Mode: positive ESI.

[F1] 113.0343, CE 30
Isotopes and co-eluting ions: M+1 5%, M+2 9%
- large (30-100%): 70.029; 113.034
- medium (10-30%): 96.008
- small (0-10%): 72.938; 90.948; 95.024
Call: C4H5N2O2+; most likely C4H4N2O2 as [M+H]+. No structure assigned. Observed at 1.9 min.
Fragment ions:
  113.034 C4H5N2O2+ precursor
  96.008 C4H2NO2+
  95.024 C4H3N2O+
  70.029 C3H4NO+
Ranked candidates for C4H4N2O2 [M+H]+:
  Uracil, O=c1cc[nH]c(=O)[nH]1 39%
  other 61%

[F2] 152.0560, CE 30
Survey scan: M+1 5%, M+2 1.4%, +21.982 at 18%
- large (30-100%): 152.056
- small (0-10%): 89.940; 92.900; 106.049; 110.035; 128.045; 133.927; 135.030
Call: Ion formula C5H6N5O+; adduct and structure open. Observed at 1.9 min.
Fragment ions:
  152.056 C5H6N5O+ precursor
  135.030 C5H3N4O+
  110.035 C4H4N3O+

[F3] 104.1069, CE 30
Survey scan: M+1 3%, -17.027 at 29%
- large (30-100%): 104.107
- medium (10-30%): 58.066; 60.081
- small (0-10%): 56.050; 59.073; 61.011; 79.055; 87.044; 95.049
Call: C5H14NO, seen as [M]+; assigned to Choline, C[N+](C)(C)CCO. Observed at 1.9 min.
Fragment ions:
  104.107 C5H14NO+ precursor
  60.081 C3H10N+ protonated trimethylamine
  58.066 C3H8N+ dimethyliminium
  56.050 C3H6N+
Ranked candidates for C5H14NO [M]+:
  Choline, C[N+](C)(C)CCO 92%
  other 8%

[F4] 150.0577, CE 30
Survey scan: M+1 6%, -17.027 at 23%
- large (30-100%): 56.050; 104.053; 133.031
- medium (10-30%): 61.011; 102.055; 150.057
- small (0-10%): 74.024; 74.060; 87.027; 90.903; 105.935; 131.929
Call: C5H11NO2S, seen as [M+H]+. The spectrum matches Methionine, OC(=O)C(N)CCSC (MSI level 2). A positional isomer or stereoisomer could give the same spectrum. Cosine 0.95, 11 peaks. Observed at 1.9 min.
Fragment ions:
  150.057 C5H12NO2S+ precursor
  133.031 C5H9O2S+
  104.053 C4H10NS+
  102.055 C4H8NO2+
  87.027 C4H7S+
  74.060 C3H8NO+
  74.024 C2H4NO2+
  61.011 C2H5S+
  56.050 C3H6N+

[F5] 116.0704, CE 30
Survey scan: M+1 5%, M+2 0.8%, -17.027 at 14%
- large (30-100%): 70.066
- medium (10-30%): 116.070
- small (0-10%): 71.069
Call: Ion formula C5H10NO2+; adduct and structure open. Likely class: Carboxylic acids and derivatives. Possibly formed in the source. Observed at 2.0 min.
Fragment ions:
  116.070 C5H10NO2+ precursor
  70.066 C4H8N+

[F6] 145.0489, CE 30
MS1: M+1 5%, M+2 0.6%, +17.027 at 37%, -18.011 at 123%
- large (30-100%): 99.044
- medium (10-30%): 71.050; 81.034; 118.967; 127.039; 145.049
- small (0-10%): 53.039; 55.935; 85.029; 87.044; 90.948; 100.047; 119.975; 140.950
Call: Ion formula C6H9O4+; adduct and structure open. Observed at 2.0 min.
Fragment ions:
  145.049 C6H9O4+ precursor
  127.039 C6H7O3+
  99.044 C5H7O2+
  87.044 C4H7O2+
  85.029 C4H5O2+
  81.034 C5H5O+
  71.050 C4H7O+
  53.039 C4H5+

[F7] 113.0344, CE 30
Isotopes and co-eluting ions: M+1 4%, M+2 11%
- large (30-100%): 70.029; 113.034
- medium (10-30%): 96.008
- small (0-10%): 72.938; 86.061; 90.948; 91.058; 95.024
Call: C4H5N2O2+; most likely C4H4N2O2 as [M+H]+. No structure assigned. Likely class: Diazines. Observed at 2.0 min.
Fragment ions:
  113.034 C4H5N2O2+ precursor
  96.008 C4H2NO2+
  95.024 C4H3N2O+
  70.029 C3H4NO+
Ranked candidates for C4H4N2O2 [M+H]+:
  Uracil, O=c1cc[nH]c(=O)[nH]1 39%
  other 61%

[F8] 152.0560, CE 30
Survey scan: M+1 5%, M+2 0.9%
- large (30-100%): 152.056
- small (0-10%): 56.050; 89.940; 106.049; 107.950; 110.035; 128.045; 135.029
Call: Ion formula C5H6N5O+; adduct and structure open. Observed at 2.0 min.
Fragment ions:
  152.056 C5H6N5O+ precursor
  135.029 C5H3N4O+
  110.035 C4H4N3O+
  56.050 C3H6N+

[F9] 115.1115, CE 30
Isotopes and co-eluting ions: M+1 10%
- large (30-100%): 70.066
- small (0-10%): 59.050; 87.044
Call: Unassigned. Observed at 2.0 min.

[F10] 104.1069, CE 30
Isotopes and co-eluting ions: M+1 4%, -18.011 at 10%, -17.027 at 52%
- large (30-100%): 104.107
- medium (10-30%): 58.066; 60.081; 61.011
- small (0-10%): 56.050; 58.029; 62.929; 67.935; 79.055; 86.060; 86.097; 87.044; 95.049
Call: C5H14NO, seen as [M]+; assigned to Choline, C[N+](C)(C)CCO. Likely class: Organonitrogen compounds. Observed at 2.0 min.
Fragment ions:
  104.107 C5H14NO+ precursor
  86.097 C5H12N+
  60.081 C3H10N+ protonated trimethylamine
  58.066 C3H8N+ dimethyliminium
  56.050 C3H6N+
Ranked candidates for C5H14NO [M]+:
  Choline, C[N+](C)(C)CCO 91%
  other 9%

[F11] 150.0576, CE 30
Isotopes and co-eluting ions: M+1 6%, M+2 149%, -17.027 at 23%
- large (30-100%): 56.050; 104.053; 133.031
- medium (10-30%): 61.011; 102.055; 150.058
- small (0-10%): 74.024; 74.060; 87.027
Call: Level 2: Methionine | C5H11NO2S | [M+H]+ | CSCCC(N)C(=O)O Isomers are not excluded. Observed at 2.0 min.
Fragment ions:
  150.058 C5H12NO2S+ precursor
  133.031 C5H9O2S+
  104.053 C4H10NS+
  102.055 C4H8NO2+
  87.027 C4H7S+
  74.060 C3H8NO+
  74.024 C2H4NO2+
  61.011 C2H5S+
  56.050 C3H6N+

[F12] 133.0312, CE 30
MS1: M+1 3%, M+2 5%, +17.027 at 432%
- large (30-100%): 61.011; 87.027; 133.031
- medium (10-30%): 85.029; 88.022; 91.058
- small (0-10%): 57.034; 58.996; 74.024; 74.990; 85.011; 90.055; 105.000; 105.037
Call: C5H9O2S+; most likely C5H8O2S as [M+H]+. No structure assigned. Observed at 2.0 min.
Fragment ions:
  133.031 C5H9O2S+ precursor
  105.037 C4H9OS+
  105.000 C3H5O2S+
  87.027 C4H7S+
  85.029 C4H5O2+
  85.011 C4H5S+
  61.011 C2H5S+
  58.996 C2H3S+
  57.034 C3H5O+
Ranked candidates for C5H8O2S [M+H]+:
  3-methylsulfanyloxolan-2-one, CSC1CCOC1=O 42%
  other 58%

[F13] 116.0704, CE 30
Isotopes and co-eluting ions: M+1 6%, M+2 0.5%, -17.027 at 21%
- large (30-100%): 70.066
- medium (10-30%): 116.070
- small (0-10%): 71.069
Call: Ion formula C5H10NO2+; adduct and structure open. Observed at 2.1 min.
Fragment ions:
  116.070 C5H10NO2+ precursor
  70.066 C4H8N+
Ranked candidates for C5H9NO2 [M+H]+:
  Proline, O=C(O)C1CCCN1 32%
  2-amino-3-methylbut-3-enoic acid, C=C(C)C(N)C(=O)O 5%
  other 63%

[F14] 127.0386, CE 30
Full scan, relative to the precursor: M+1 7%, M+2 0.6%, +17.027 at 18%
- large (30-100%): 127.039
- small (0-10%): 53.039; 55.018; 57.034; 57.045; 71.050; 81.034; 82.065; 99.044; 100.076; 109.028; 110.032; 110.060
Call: Ion formula C6H7O3+; adduct and structure open. Observed at 2.1 min.
Fragment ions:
  127.039 C6H7O3+ precursor
  109.028 C6H5O2+
  99.044 C5H7O2+
  81.034 C5H5O+
  71.050 C4H7O+
  57.034 C3H5O+
  55.018 C3H3O+
  53.039 C4H5+

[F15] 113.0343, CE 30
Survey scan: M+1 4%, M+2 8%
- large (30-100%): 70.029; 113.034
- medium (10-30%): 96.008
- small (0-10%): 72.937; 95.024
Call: C4H5N2O2+; most likely C4H4N2O2 as [M+H]+. No structure assigned. Observed at 2.1 min.
Fragment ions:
  113.034 C4H5N2O2+ precursor
  96.008 C4H2NO2+
  95.024 C4H3N2O+
  70.029 C3H4NO+
Ranked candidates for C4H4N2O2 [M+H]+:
  Uracil, O=c1cc[nH]c(=O)[nH]1 39%
  other 61%

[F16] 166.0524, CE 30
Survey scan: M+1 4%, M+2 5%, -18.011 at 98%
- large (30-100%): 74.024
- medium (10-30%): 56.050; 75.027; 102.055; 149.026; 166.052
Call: C5H11NO3S, seen as [M+H]+. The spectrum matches Methionine sulfoxide, CS(=O)CCC(N)C(=O)O (MSI level 2). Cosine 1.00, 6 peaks. Observed at 2.1 min.
Fragment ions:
  166.052 C5H12NO3S+ precursor
  149.026 C5H9O3S+
  102.055 C4H8NO2+ (piece *CCC(N)C(=O)O)
  74.024 C2H4NO2+
  56.050 C3H6N+

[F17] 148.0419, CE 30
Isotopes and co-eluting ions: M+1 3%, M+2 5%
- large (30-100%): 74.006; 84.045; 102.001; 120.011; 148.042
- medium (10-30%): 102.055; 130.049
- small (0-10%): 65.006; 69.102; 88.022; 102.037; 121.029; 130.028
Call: Ion formula C5H10NO2S+; adduct and structure open. Observed at 2.1 min.
Fragment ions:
  148.042 C5H10NO2S+ precursor
  120.011 C3H6NO2S+
  102.055 C4H8NO2+
  102.037 C4H8NS+
  102.001 C3H4NOS+
  84.045 C4H6NO+
  74.006 C2H4NS+

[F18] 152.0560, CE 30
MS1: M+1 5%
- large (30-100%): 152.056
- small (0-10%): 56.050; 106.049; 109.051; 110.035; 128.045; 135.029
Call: Ion formula C5H6N5O+; adduct and structure open. Observed at 2.1 min.
Fragment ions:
  152.056 C5H6N5O+ precursor
  135.029 C5H3N4O+
  110.035 C4H4N3O+
  109.051 C4H5N4+
  56.050 C3H6N+

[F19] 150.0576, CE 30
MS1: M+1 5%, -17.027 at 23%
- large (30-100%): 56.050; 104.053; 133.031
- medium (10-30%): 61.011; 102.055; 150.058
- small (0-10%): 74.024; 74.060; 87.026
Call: Putatively Methionine (C5H11NO2S, [M+H]+): CSCCC(N)C(=O)O. Observed at 2.1 min.
Fragment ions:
  150.058 C5H12NO2S+ precursor
  133.031 C5H9O2S+
  104.053 C4H10NS+
  102.055 C4H8NO2+
  87.026 C4H7S+
  74.060 C3H8NO+
  74.024 C2H4NO2+
  61.011 C2H5S+
  56.050 C3H6N+

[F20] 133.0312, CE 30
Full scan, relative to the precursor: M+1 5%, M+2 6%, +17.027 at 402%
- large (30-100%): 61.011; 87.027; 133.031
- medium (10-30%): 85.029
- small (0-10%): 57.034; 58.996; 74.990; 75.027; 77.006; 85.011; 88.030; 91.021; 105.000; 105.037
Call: C5H9O2S+; most likely C5H8O2S as [M+H]+. No structure assigned. Observed at 2.1 min.
Fragment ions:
  133.031 C5H9O2S+ precursor
  105.037 C4H9OS+
  105.000 C3H5O2S+
  87.027 C4H7S+
  85.029 C4H5O2+
  85.011 C4H5S+
  75.027 C3H7S+
  74.990 C2H3OS+
  61.011 C2H5S+
  58.996 C2H3S+
  57.034 C3H5O+
Ranked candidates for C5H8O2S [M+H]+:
  3-methylsulfanyloxolan-2-one, CSC1CCOC1=O 42%
  other 58%

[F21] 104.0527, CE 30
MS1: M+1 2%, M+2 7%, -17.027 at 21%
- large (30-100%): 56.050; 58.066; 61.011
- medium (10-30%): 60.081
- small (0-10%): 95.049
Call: Ion formula C4H10NS+; adduct and structure open. Possibly formed in the source. Observed at 2.1 min.
Fragment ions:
  61.011 C2H5S+
  60.081 C3H10N+
  58.066 C3H8N+
  56.050 C3H6N+

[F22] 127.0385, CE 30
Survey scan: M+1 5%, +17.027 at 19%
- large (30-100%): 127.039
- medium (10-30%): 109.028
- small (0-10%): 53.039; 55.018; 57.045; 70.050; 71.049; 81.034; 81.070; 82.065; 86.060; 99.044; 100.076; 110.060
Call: Ion formula C6H7O3+; adduct and structure open. Observed at 2.2 min.
Fragment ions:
  127.039 C6H7O3+ precursor
  109.028 C6H5O2+
  99.044 C5H7O2+
  81.034 C5H5O+
  71.049 C4H7O+
  55.018 C3H3O+
  53.039 C4H5+

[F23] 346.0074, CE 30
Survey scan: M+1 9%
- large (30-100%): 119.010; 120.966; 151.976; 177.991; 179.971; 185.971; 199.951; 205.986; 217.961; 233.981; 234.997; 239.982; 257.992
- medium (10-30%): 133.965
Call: Not annotated. Observed at 2.2 min.

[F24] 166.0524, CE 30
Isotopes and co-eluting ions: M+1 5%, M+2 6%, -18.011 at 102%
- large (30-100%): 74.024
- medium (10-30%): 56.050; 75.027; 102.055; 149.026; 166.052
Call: C5H11NO3S, seen as [M+H]+. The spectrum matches Methionine sulfoxide, CS(=O)CCC(N)C(=O)O (MSI level 2). A positional isomer or stereoisomer could give the same spectrum. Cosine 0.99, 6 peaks. Observed at 2.2 min.
Fragment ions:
  166.052 C5H12NO3S+ precursor
  149.026 C5H9O3S+
  102.055 C4H8NO2+ (piece *CCC(N)C(=O)O)
  74.024 C2H4NO2+
  56.050 C3H6N+

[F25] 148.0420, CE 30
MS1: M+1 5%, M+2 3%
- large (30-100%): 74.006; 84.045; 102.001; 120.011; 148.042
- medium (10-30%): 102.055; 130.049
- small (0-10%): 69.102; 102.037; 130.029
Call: Ion formula C5H10NO2S+; adduct and structure open. Likely class: Carboxylic acids and derivatives. Observed at 2.2 min.
Fragment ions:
  148.042 C5H10NO2S+ precursor
  120.011 C3H6NO2S+
  102.055 C4H8NO2+
  102.037 C4H8NS+
  102.001 C3H4NOS+
  84.045 C4H6NO+
  74.006 C2H4NS+

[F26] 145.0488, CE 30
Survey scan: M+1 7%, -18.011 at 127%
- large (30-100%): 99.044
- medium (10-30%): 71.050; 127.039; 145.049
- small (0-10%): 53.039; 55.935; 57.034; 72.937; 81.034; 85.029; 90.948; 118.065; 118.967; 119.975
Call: Ion formula C6H9O4+; adduct and structure open. Observed at 2.2 min.
Fragment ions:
  145.049 C6H9O4+ precursor
  127.039 C6H7O3+
  99.044 C5H7O2+
  85.029 C4H5O2+
  81.034 C5H5O+
  71.050 C4H7O+
  57.034 C3H5O+
  53.039 C4H5+

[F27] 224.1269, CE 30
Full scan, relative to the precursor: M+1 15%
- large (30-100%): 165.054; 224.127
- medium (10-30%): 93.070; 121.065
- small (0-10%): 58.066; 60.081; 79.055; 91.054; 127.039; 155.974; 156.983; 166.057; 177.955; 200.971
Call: Ion formula C12H18NO3+; adduct and structure open. Observed at 2.2 min.
Fragment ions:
  224.127 C12H18NO3+ precursor
  165.054 C9H9O3+
  127.039 C6H7O3+
  121.065 C8H9O+
  93.070 C7H9+
  91.054 C7H7+
  79.055 C6H7+
  60.081 C3H10N+
  58.066 C3H8N+

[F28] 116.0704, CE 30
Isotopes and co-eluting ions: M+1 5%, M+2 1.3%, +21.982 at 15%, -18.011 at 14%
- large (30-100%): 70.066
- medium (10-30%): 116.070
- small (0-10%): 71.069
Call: C5H9NO2, seen as [M+H]+; assigned to Proline, O=C(O)C1CCCN1. Observed at 2.2 min.
Fragment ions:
  116.070 C5H10NO2+ precursor
  70.066 C4H8N+ pyrrolinium (proline/pyrrolidine immonium)
Ranked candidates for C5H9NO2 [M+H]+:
  Proline, O=C(O)C1CCCN1 91%
  other 9%

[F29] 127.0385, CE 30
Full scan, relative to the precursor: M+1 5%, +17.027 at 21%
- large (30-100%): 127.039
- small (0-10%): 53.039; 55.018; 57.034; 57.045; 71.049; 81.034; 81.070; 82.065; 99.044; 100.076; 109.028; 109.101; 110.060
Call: Ion formula C6H7O3+; adduct and structure open. Observed at 2.2 min.
Fragment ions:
  127.039 C6H7O3+ precursor
  109.028 C6H5O2+
  99.044 C5H7O2+
  81.034 C5H5O+
  71.049 C4H7O+
  57.034 C3H5O+
  55.018 C3H3O+
  53.039 C4H5+

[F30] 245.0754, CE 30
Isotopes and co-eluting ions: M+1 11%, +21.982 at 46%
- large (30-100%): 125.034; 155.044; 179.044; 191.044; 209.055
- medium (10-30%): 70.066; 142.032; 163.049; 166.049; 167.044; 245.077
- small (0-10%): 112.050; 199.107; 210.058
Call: Neutral formula C9H12N2O6 ([M+H]+); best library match Pseudouridine, SMILES c1[nH]c(=O)[nH]c(=O)c1C1OC(CO)C(O)C1O. Isomers are not excluded. Observed at 2.3 min.
Fragment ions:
  245.077 C9H13N2O6+ precursor
  209.055 C9H9N2O4+
  191.044 C9H7N2O3+
  179.044 C8H7N2O3+
  167.044 C7H7N2O3+
  166.049 C8H8NO3+
  163.049 C8H7N2O2+
  155.044 C6H7N2O3+
  125.034 C5H5N2O2+

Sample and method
Organism or sample type: Homo sapiens
Material: colorectal cancer cells
Treatment: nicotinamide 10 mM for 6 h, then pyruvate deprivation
Strain: RKO
Method: positive mode, HSS T3 reversed phase
Time: 72 h pyruvate deprivation
Sample metadata: sample source: cell
Title: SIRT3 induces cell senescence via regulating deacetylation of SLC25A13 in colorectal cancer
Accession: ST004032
